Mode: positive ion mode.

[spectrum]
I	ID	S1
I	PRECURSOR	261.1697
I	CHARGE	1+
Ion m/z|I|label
55.0544|1000|C4H7+
73.0647|223|C4H9O+
79.0539|73|C6H7+
81.0698|55|C6H9+
83.0491|299|C5H7O+
83.0854|613|C6H11+
97.0648|84|C6H9O+
101.0598|197|C5H9O2+
105.0692|51|C8H9+
111.0439|977|C6H7O2+
115.0752|570|C6H11O2+
120.0804|52|
129.0543|319|C6H9O3+
143.0702|761|C7H11O3+
147.0650|164|C6H11O4+
161.0805|466|C7H13O4+
211.1323|179|C12H19O3+ (loss of CH6O2)
229.1432|149|C12H21O4+ (loss of CH4O)
-> C13H25O5+; most likely C13H24O5 as [M+H]+. No structure assigned. Estimated probability 1.00. RT = 5.4 min.
Structure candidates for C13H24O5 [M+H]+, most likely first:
6-O-(6-hydroxyhexyl) 1-O-methyl hexanedioate, COC(=O)CCCCC(=O)OCCCCCCO (0.45)
O=C(O)CCCCCC(=O)OCCCCCCO (in silico) (0.06)
other (0.49)

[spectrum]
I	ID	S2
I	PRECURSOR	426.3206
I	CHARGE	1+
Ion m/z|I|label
79.0541|138|C6H7+
81.0698|163|C6H9+
93.0696|112|C7H9+
95.0855|127|C7H11+
105.0699|118|C8H9+
107.0854|206|C8H11+
109.1011|103|C8H13+
119.0855|158|C9H11+
133.1012|184|C10H13+
145.1006|119|C11H13+
147.1167|190|C11H15+
159.1165|121|C12H15+
161.1322|99|C12H17+
165.0907|427|
203.1062|116|
301.1801|154|
355.2622|428|C24H35O2+ (loss of H9NO3)
373.2727|1000|C24H37O3+ (loss of 2 H2O + NH3)
-> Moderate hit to cholic acid, CC(CCC(=O)O)C1CCC2C3C(O)CC4CC(O)CCC4(C)C3CC(O)C12C; C24H40O5 as [M+NH4]+. The formula is firmer than the structure. RT = 5.5 min

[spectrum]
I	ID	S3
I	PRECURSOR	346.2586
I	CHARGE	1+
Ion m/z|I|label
67.0542|777|C5H7+
69.0697|378|C5H9+
79.0541|485|C6H7+
81.0697|950|C6H9+
91.0541|545|C7H7+
93.0698|806|C7H9+
95.0854|548|C7H11+
105.0698|352|C8H9+
107.0852|572|C8H11+
109.1011|519|C8H13+
119.0858|432|C9H11+
121.1010|377|C9H13+
133.1010|414|C10H13+
173.1171|452|C9H17O3+
195.1379|408|
213.1483|419|C12H21O3+
235.1691|484|C15H23O2+
275.2000|1000|C18H27O2+ (loss of H9NO3)
-> C18H36NO5+; most likely C18H32O5 as [M+NH4]+. No structure assigned. Estimated probability 0.95. RT = 5.4 min

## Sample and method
Organism or sample type: Mus musculus
MS platform: Q Exactive
Study: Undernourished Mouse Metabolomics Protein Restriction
